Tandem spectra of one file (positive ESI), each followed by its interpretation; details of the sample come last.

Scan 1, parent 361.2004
81.0698 0.470 (C6H9+)
91.0542 0.264 (C7H7+)
93.0698 0.562 (C7H9+)
95.0853 0.553 (C7H11+)
105.0696 0.476 (C8H9+)
107.0853 0.813 (C8H11+)
109.0644 0.286 (C7H9O+)
109.1010 0.587 (C8H13+)
119.0851 0.480 (C9H11+)
121.0648 0.255 (C8H9O+)
121.1007 0.391
131.0853 0.522 (C10H11+)
133.1011 0.339
139.0750 0.324 (C8H11O2+)
145.1008 0.459
147.1167 0.289 (C11H15+)
153.0905 0.538 (C9H13O2+)
157.1010 0.341 (C12H13+)
159.1165 0.305 (C12H15+)
171.1160 0.296 (C13H15+)
173.1317 0.340 (C13H17+)
283.1682 0.869 (C19H23O2+ (loss of C2H6O3))
311.1628 0.558 (C20H23O3+ (loss of CH6O2))
315.1949 0.457 (C20H27O3+ (loss of CH2O2))
329.1731 0.846 (C20H25O4+ (loss of CH4O))
343.1896 1.000 (C21H27O4+ (loss of H2O))
343.2265 0.465
361.1962 0.688 (precursor)
ID: Ion formula C21H29O5+; adduct and structure open. tR 9.9 min.

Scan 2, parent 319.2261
81.0698 0.295 (C6H9+)
83.0491 0.198 (C5H7O+)
93.0697 0.254 (C7H9+)
95.0853 0.356 (C7H11+)
105.0696 0.253 (C8H9+)
107.0853 0.354 (C8H11+)
109.0645 0.197 (C7H9O+)
109.1010 0.323 (C8H13+)
119.0853 0.350 (C9H11+)
121.1009 0.308
123.1164 0.173 (C9H15+)
133.1008 0.288
135.0798 0.172 (C9H11O+)
135.1165 0.239 (C10H15+)
145.1006 0.285
147.1166 0.241 (C11H15+)
149.0958 0.170 (C10H13O+)
157.1008 0.184 (C12H13+)
159.1165 0.374 (C12H15+)
161.1322 0.197 (C12H17+)
173.1321 0.263 (C13H17+)
185.1325 0.159 (C14H17+)
195.1376 0.172 (C12H19O2+)
201.1633 0.255 (C15H21+)
283.2047 0.204 (C20H27O+ (loss of 2 H2O))
301.1785 0.413
301.2151 0.687 (C20H29O2+ (loss of H2O))
319.2249 1.000 (precursor)
ID: Ion formula C20H31O3+; adduct and structure open. tR 10.0 min.

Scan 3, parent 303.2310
81.0698 0.263 (C6H9+)
95.0853 0.279 (C7H11+)
99.0803 0.303 (C6H11O+)
105.0697 0.361 (C8H9+)
107.0853 0.234 (C8H11+)
109.1010 0.266 (C8H13+)
113.0958 0.224 (C7H13O+)
119.0853 0.759 (C9H11+)
121.1009 0.163
123.1165 0.173 (C9H15+)
125.0958 1.000 (C8H13O+)
127.1114 0.199 (C8H15O+)
131.0854 0.159 (C10H11+)
133.1008 0.219
143.0854 0.155 (C11H11+)
145.1009 0.970
147.1167 0.137 (C11H15+)
157.1007 0.248 (C12H13+)
159.1165 0.259 (C12H15+)
173.1322 0.161 (C13H17+)
183.1165 0.234
187.1477 0.371 (C14H19+)
193.1582 0.259 (C13H21O+)
199.1475 0.578 (C15H19+)
211.1479 0.158
285.1841 0.199
285.2203 0.287 (C20H29O+ (loss of H2O))
303.2308 0.303 (precursor)
ID: Ion formula C20H31O2+; adduct and structure open. tR 10.1 min.

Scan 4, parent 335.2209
81.0699 0.650 (C6H9+)
85.0647 0.315 (C5H9O+)
93.0698 0.467 (C7H9+)
95.0854 0.754 (C7H11+)
99.0803 0.320 (C6H11O+)
107.0853 0.567 (C8H11+)
109.1010 0.583 (C8H13+)
111.0802 1.000 (C7H11O+)
119.0854 0.614 (C9H11+)
121.1009 0.490
123.0802 0.359 (C8H11O+)
123.1165 0.551 (C9H15+)
133.1009 0.409
135.0802 0.532 (C9H11O+)
137.0958 0.332 (C9H13O+)
145.1007 0.291
147.1165 0.381 (C11H15+)
151.1116 0.413 (C10H15O+)
159.1167 0.398 (C12H15+)
161.1322 0.456 (C12H17+)
163.1113 0.313 (C11H15O+)
203.1428 0.827 (C14H19O+)
217.1584 0.559 (C15H21O+)
257.1895 0.855 (C18H25O+ (loss of C2H6O3))
275.2000 0.563 (C18H27O2+ (loss of C2H4O2))
299.1996 0.745 (C20H27O2+ (loss of 2 H2O))
317.2103 0.821 (C20H29O3+ (loss of H2O))
335.2192 0.890 (precursor)
ID: Ion C20H31O4+, likely [M+H]+ of C20H30O4; structure open. tR 10.1 min.
Chance of each structure for C20H30O4 [M+H]+: CC1=CC(=O)C2C(C)(C)CCCC2(C)C12CCC(C)(CC(=O)O)O2: 6%; 17-Oxogrindelic acid, CC1(CC(=O)O)CCC2(O1)C(C=O)=CCC1C(C)(C)CCCC12C: 5%; none of these: 89%

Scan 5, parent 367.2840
81.0699 0.291 (C6H9+)
93.0697 0.255 (C7H9+)
95.0853 0.416 (C7H11+)
99.1166 0.237 (C7H15+)
105.0697 0.402 (C8H9+)
107.0853 0.267 (C8H11+)
109.1010 0.609 (C8H13+)
119.0853 0.381 (C9H11+)
121.1010 0.258
131.0852 0.321 (C10H11+)
133.1008 0.207
145.1009 0.369
159.1165 0.406 (C12H15+)
161.1322 0.562 (C12H17+)
163.1114 0.271 (C11H15O+)
171.1164 0.210 (C13H15+)
173.1322 0.628 (C13H17+)
179.1427 0.211 (C12H19O+)
183.1163 0.193 (C14H15+)
185.1321 0.488 (C14H17+)
187.1478 0.428 (C14H19+)
208.1089 0.306 (C12H16O3+•)
211.0959 0.318 (C11H15O4+)
275.1998 0.211
301.2514 0.710 (C21H33O+ (loss of CH6O3))
313.2515 0.708 (C22H33O+ (loss of 3 H2O))
331.2622 1.000 (C22H35O2+ (loss of 2 H2O))
349.2731 0.323 (C22H37O3+ (loss of H2O))
ID: Ion formula C22H39O4+; adduct and structure open. tR 10.1 min.

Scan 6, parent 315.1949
81.0698 0.084 (C6H9+)
93.0695 0.070 (C7H9+)
95.0489 0.051 (C6H7O+)
95.0852 0.095 (C7H11+)
105.0694 0.071 (C8H9+)
107.0853 0.093 (C8H11+)
109.1009 0.072 (C8H13+)
119.0852 0.073 (C9H11+)
121.1008 0.063
131.0849 0.055 (C10H11+)
133.1009 0.051
135.0803 0.067 (C9H11O+)
145.1010 0.060
147.0800 0.066 (C10H11O+)
157.1010 0.061 (C12H13+)
159.1167 0.064 (C12H15+)
171.1166 0.061 (C13H15+)
173.0957 0.051 (C12H13O+)
173.1317 0.050 (C13H17+)
185.0956 0.053 (C13H13O+)
187.1113 0.782 (C13H15O+)
199.1111 0.093 (C14H15O+)
213.1269 0.084 (C15H17O+)
227.1426 0.068 (C16H19O+ (loss of C4H8O2))
229.1947 0.088 (C17H25+ (loss of C3H2O3))
269.1890 0.144 (C19H25O+ (loss of CH2O2))
297.1838 0.247 (C20H25O2+ (loss of H2O))
315.1945 1.000 (precursor)
ID: Ion formula C20H27O3+; adduct and structure open. tR 10.1 min.

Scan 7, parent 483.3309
79.0542 0.192 (C6H7+)
81.0698 0.309 (C6H9+)
83.0491 0.438 (C5H7O+)
93.0697 0.259 (C7H9+)
95.0853 0.388 (C7H11+)
97.0646 0.228 (C6H9O+)
105.0696 0.214 (C8H9+)
107.0853 0.305 (C8H11+)
109.1010 0.247 (C8H13+)
119.0852 0.198 (C9H11+)
121.1008 0.354
125.0594 1.000 (C7H9O2+)
131.0853 0.173 (C10H11+)
133.1008 0.326
135.1165 0.461 (C10H15+)
143.0699 0.563 (C7H11O3+)
145.1008 0.277
147.1164 0.258 (C11H15+)
159.1165 0.246 (C12H15+)
161.1322 0.181 (C12H17+)
173.1321 0.236 (C13H17+)
175.1477 0.259 (C13H19+)
189.1633 0.204 (C14H21+)
199.1476 0.204 (C15H19+)
411.2883 0.217 (C27H39O3+ (loss of H8O4))
429.2989 0.290 (C27H41O4+ (loss of 3 H2O))
447.3056 0.351
465.3199 0.622 (C27H45O6+ (loss of H2O))
ID: Ion formula C27H47O7+; adduct and structure open. tR 10.1 min.

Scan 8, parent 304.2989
80.0494 0.011
91.0540 0.433 (C7H7+)
212.2367 0.255 (C14H30N+ (loss of C7H8))
304.2986 1.000 (precursor)
ID: Ion formula C21H38N+; adduct and structure open. Likely class: Benzene and substituted derivatives. tR 10.2 min.

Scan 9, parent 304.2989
80.0494 0.078 (C5H6N+)
91.0540 0.281 (C7H7+)
212.2367 0.156 (C14H30N+ (loss of C7H8))
304.2986 1.000 (precursor)
ID: Ion formula C21H38N+; adduct and structure open. Likely class: Benzene and substituted derivatives. tR 10.3 min.

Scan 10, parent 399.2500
83.0854 0.250 (C6H11+)
98.9839 0.167 (H4O4P+)
101.0958 0.361 (C6H13O+ (piece *CCOCCCC))
124.9995 0.063 (C2H6O4P+)
143.0100 0.173 (C2H8O5P+)
199.0724 1.000 (C6H16O5P+)
225.0880 0.022 (C8H18O5P+)
243.0986 0.033 (C8H20O6P+)
299.1605 0.396 (C12H28O6P+ (piece *OP(=O)(OCCOCCCC)OCCOCCCC))
399.2499 0.062 (precursor)
ID: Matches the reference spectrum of Tri(butoxyethyl)phosphate. Formula C18H39O7P, ion [M+H]+, structure CCCCOCCOP(=O)(OCCOCCCC)OCCOCCCC. Belongs to Organic acids and derivatives > Organic phosphoric acids and derivatives. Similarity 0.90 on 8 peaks. tR 10.4 min.

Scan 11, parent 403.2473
79.0542 0.091 (C6H7+)
81.0698 0.090 (C6H9+)
91.0540 0.116 (C7H7+)
93.0697 0.136 (C7H9+)
95.0853 0.633 (C7H11+)
105.0697 0.245 (C8H9+)
107.0852 0.215 (C8H11+)
109.0645 0.074 (C7H9O+)
109.1009 0.199 (C8H13+)
119.0852 0.210 (C9H11+)
121.1009 0.126
123.0801 0.120 (C8H11O+)
125.0594 0.078 (C7H9O2+)
131.0851 0.134 (C10H11+)
133.1008 1.000
135.0802 0.082 (C9H11O+)
137.0957 0.232 (C9H13O+)
149.0957 0.166 (C10H13O+)
151.0749 0.183 (C9H11O2+)
161.1320 0.495 (C12H17+)
169.0856 0.345 (C9H13O3+)
177.0905 0.146 (C11H13O2+)
195.1010 0.193 (C11H15O3+)
213.1106 0.106
312.2961 0.130
385.2340 0.187
386.2394 0.094
403.2444 0.278 (precursor)
ID: Ion formula C24H35O5+; adduct and structure open. tR 10.5 min.

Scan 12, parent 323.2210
81.0699 0.669 (C6H9+)
85.0648 0.254 (C5H9O+)
93.0697 0.391 (C7H9+)
95.0853 0.771 (C7H11+)
97.1010 0.368 (C7H13+)
105.0697 0.338 (C8H9+)
107.0853 0.661 (C8H11+)
109.0646 0.527 (C7H9O+)
109.1010 0.642 (C8H13+)
119.0853 0.584 (C9H11+)
121.1010 0.635
123.1165 0.651 (C9H15+)
125.0960 0.290 (C8H13O+)
133.1009 0.311
135.1164 0.285 (C10H15+)
139.1114 1.000 (C9H15O+)
145.1006 0.348
159.1168 0.245 (C12H15+)
161.0963 0.246 (C11H13O+)
161.1322 0.990 (C12H17+)
163.1477 0.248 (C12H19+)
173.1322 0.338 (C13H17+)
179.1424 0.413 (C12H19O+)
187.1478 0.390 (C14H19+)
287.1996 0.362 (C19H27O2+ (loss of 2 H2O))
305.2104 0.617 (C19H29O3+ (loss of H2O))
305.2466 0.316
323.2208 0.370 (precursor)
ID: Ion formula C19H31O4+; adduct and structure open. tR 10.6 min.

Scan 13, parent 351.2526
81.0698 0.110 (C6H9+)
83.0855 0.051 (C6H11+)
85.0646 0.051 (C5H9O+)
93.0697 0.109 (C7H9+)
95.0853 0.117 (C7H11+)
107.0853 0.138 (C8H11+)
109.0646 0.056 (C7H9O+)
109.1009 0.128 (C8H13+)
119.0852 0.086 (C9H11+)
121.1009 0.099
123.0800 0.061 (C8H11O+)
123.1166 0.054 (C9H15+)
135.0801 0.123 (C9H11O+)
135.1166 0.063 (C10H15+)
137.0958 0.229 (C9H13O+)
147.1166 0.056 (C11H15+)
149.0229 0.081 (C8H5O3+)
149.0958 0.078 (C10H13O+)
155.1065 0.054 (C9H15O2+)
165.0907 0.076 (C10H13O2+)
173.1168 0.097 (C9H17O3+)
177.1269 0.147 (C12H17O+)
209.1527 0.054 (C13H21O2+)
227.2001 0.059 (C14H27O2+)
228.2035 0.192
319.2259 1.000 (C20H31O3+ (loss of CH4O))
333.2414 0.064 (C21H33O3+ (loss of H2O))
351.2515 0.241 (precursor)
ID: Ion C21H35O4+, likely [M+H]+ of C21H34O4; structure open. tR 10.6 min.

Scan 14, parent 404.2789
81.0698 0.123 (C6H9+)
93.0698 0.045 (C7H9+)
95.0489 0.173 (C6H7O+)
95.0855 0.111 (C7H11+)
99.0804 0.055 (C6H11O+)
105.0697 0.063 (C8H9+)
107.0854 0.105 (C8H11+)
109.0648 0.051 (C7H9O+)
109.1010 0.062 (C8H13+)
111.0802 0.047 (C7H11O+)
119.0850 0.078 (C9H11+)
123.1166 0.068 (C9H15+)
127.0753 0.047 (C7H11O2+)
133.1011 0.071
135.1167 0.050 (C10H15+)
147.1167 0.059 (C11H15+)
149.0961 0.043 (C10H13O+)
151.1114 0.247 (C10H15O+)
159.1166 0.045 (C12H15+)
161.1318 0.093 (C12H17+)
163.1118 0.043 (C11H15O+)
185.1323 0.048 (C14H17+)
262.1791 0.144 (C16H24NO2+)
340.1967 0.041
363.1914 0.051
368.2593 0.115
386.2680 0.481 (C24H36NO3+ (loss of H2O))
404.2804 1.000 (precursor)
ID: Ion formula C24H38NO4+; adduct and structure open. tR 10.6 min.

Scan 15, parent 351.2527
81.0699 0.108 (C6H9+)
93.0697 0.110 (C7H9+)
95.0853 0.195 (C7H11+)
107.0853 0.241 (C8H11+)
109.1009 0.158 (C8H13+)
121.1009 0.204
123.1165 0.447 (C9H15+)
127.0750 0.175 (C7H11O2+)
135.0801 0.122 (C9H11O+)
137.0958 0.172 (C9H13O+)
139.0750 0.099 (C8H11O2+)
149.1322 0.261 (C11H17+)
153.0907 0.158 (C9H13O2+)
155.0698 0.132 (C8H11O3+)
159.1166 0.107 (C12H15+)
167.1429 0.123 (C11H19O+)
171.1012 0.147 (C9H15O3+)
177.1632 0.092 (C13H21+)
185.1168 0.167 (C10H17O3+)
201.1632 0.293 (C15H21+)
213.1110 0.461 (C11H17O4+)
241.1946 0.147 (C18H25+)
283.2046 0.321 (C20H27O+ (loss of CH8O3))
301.2152 0.256 (C20H29O2+ (loss of CH6O2))
315.2310 0.182 (C21H31O2+ (loss of 2 H2O))
319.2259 0.093 (C20H31O3+ (loss of CH4O))
333.2416 1.000 (C21H33O3+ (loss of H2O))
351.2529 0.285 (precursor)
ID: Ion formula C21H35O4+; adduct and structure open. Likely class: Prenol lipids. tR 10.7 min.

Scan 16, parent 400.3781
85.0283 0.366 (C4H5O2+)
95.0853 0.021
311.2934 1.000 (C20H39O2+ (loss of C4H11NO))
341.2682 0.027
400.3787 0.241 (precursor)
ID: Ion formula probably C24H50NO3+. tR 10.8 min.

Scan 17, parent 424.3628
81.0699 0.108 (C6H9+)
83.0854 0.112 (C6H11+)
85.1011 1.000 (C6H13+)
89.0596 0.664
93.0698 0.070 (C7H9+)
95.0853 0.130 (C7H11+)
97.1011 0.070 (C7H13+)
99.1165 0.118 (C7H15+)
107.0853 0.109 (C8H11+)
109.1010 0.107 (C8H13+)
117.0908 0.165 (C6H13O2+)
119.0853 0.073 (C9H11+)
123.1164 0.080 (C9H15+)
133.0856 0.469
135.1165 0.061 (C10H15+)
141.1633 0.130 (C10H21+)
147.1163 0.064 (C11H15+)
151.0963 0.223 (C6H15O4+)
161.1326 0.051 (C12H17+)
177.1114 0.067
191.1272 0.059 (C9H19O4+)
209.1372 0.109 (C9H21O5+)
239.1481 0.184 (C10H23O6+)
267.1790 0.055 (C12H27O6+)
371.2942 0.058
389.3047 0.061
406.2762 0.088
407.3356 0.166 (C22H47O6+ (loss of NH3))
ID: Ion C22H50NO6+, likely [M+NH4]+ of C22H46O6; structure open. Likely class: Organooxygen compounds. tR 10.8 min.
Chance of each structure for C22H46O6 [M+NH4]+: CCCCCCCCCCOCC(C)OCC(C)OCCOCCOCCO (in silico): 17%; none of these: 83%

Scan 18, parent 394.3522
81.0697 0.034
83.0855 0.033
85.0647 0.260 (C5H9O+)
85.1011 0.449 (C6H13+)
89.0595 1.000
93.0697 0.023
95.0853 0.038
97.1010 0.029
99.1167 0.043 (C7H15+)
105.0697 0.023
107.0701 0.080 (C4H11O3+)
107.0852 0.036
109.1008 0.041 (C8H13+)
111.1163 0.033
113.0957 0.152 (C7H13O+)
113.1323 0.025
119.0852 0.020
133.0856 0.601
147.1164 0.027
149.0229 0.050
151.0961 0.096 (C6H15O4+)
161.1327 0.022
177.1119 0.141
195.1222 0.902 (C8H19O5+)
227.2003 0.035
363.3103 0.029
377.3254 0.606 (C21H45O5+ (loss of NH3))
ID: Ion C21H48NO5+, likely [M+NH4]+ of C21H44O5; structure open. Likely class: Organooxygen compounds. tR 10.9 min.
Chance of each structure for C21H44O5 [M+NH4]+: 2-[2-[2-(2-tridecoxyethoxy)ethoxy]ethoxy]ethanol, CCCCCCCCCCCCCOCCOCCOCCOCCO: 39%; 2-[2-[2-[2-(11-methyldodecoxy)ethoxy]ethoxy]ethoxy]ethanol, CC(C)CCCCCCCCCCOCCOCCOCCOCCO: 11%; CCCCCCCCCC(C)CCOCCOCCOCCOCCO (in silico): 3%; none of these: 47%

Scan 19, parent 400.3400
85.0283 0.260 (C4H5O2+)
311.2934 1.000 (C20H39O2+ (loss of C3H7NO2))
400.3388 0.090 (precursor)
ID: Ion formula C23H46NO4+; adduct and structure open. Likely class: Fatty Acyls. tR 10.9 min.

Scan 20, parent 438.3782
81.0698 0.039
82.0651 0.059
83.0855 0.034
85.1011 0.311 (C6H13+)
89.0596 1.000
93.0697 0.027
95.0855 0.047 (C7H11+)
97.1008 0.035
99.1166 0.037
107.0854 0.040 (C8H11+)
109.1008 0.048 (C8H13+)
111.1167 0.038
113.1324 0.027
119.0854 0.030
133.0856 0.713
135.1167 0.027
146.0960 0.045
149.0230 0.072
151.0963 0.051 (C6H15O4+)
164.1067 0.200 (C10H14NO+)
177.1118 0.135
195.1223 0.055 (C8H19O5+)
227.1996 0.062 (C14H27O2+)
239.1484 0.485 (C10H23O6+)
271.2634 0.027
407.3380 0.035
420.3470 0.057
421.3515 0.385 (C23H49O6+ (loss of NH3))
ID: Ion formula C23H52NO6+; adduct and structure open. Likely class: Organooxygen compounds. tR 10.9 min.

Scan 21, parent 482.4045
81.0699 0.034
83.0854 0.026
85.0647 0.025
85.1011 0.257 (C6H13+)
87.0438 0.029
89.0596 1.000
93.0696 0.034
95.0853 0.038
97.1010 0.035
99.1163 0.037
109.1009 0.040 (C8H13+)
111.1165 0.028
113.1321 0.027
117.0907 0.043 (C6H13O2+)
121.1008 0.031
133.0856 0.647
151.0964 0.027
177.1118 0.190
183.2095 0.038
195.1224 0.033
227.2000 0.143 (C14H27O2+)
239.1478 0.035
271.2625 0.032
283.1742 0.310 (C12H27O7+)
360.3207 0.037
447.3477 0.038
450.2999 0.034
465.3779 0.229 (C25H53O7+ (loss of NH3))
ID: Ion C25H56NO7+, likely [M+NH4]+ of C25H52O7; structure open. Likely class: Organooxygen compounds. tR 10.9 min.
Chance of each structure for C25H52O7 [M+NH4]+: CCCCCCCCCCCCCOCCOCCOCCOCCOCCOCCO: 30%; CC(C)CCCCCCCCCCOCCOCCOCCOCCOCCOCCO: 9%; none of these: 61%

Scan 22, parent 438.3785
81.0700 0.041 (C6H9+)
83.0854 0.052 (C6H11+)
85.1011 0.253 (C6H13+)
89.0596 1.000
93.0698 0.030
95.0855 0.039
97.1008 0.030
99.1166 0.032
107.0702 0.023
107.0852 0.025
109.1010 0.046 (C8H13+)
111.1165 0.031
113.1323 0.025
117.0909 0.023
119.0855 0.023
121.1009 0.028
123.1166 0.024
130.0861 0.026
133.0856 0.699
135.1166 0.025
151.0963 0.065 (C6H15O4+)
177.1120 0.138
183.2099 0.028
195.1226 0.046 (C8H19O5+)
227.2007 0.057 (C14H27O2+)
239.1485 0.481 (C10H23O6+)
420.2911 0.035
421.3520 0.282 (C23H49O6+ (loss of NH3))
ID: Ion C23H52NO6+, likely [M+NH4]+ of C23H48O6; structure open. Likely class: Organooxygen compounds. tR 11.0 min.
Chance of each structure for C23H48O6 [M+NH4]+: 2-[2-[2-[2-(2-tridecoxyethoxy)ethoxy]ethoxy]ethoxy]ethanol, CCCCCCCCCCCCCOCCOCCOCCOCCOCCO: 30%; none of these: 70%
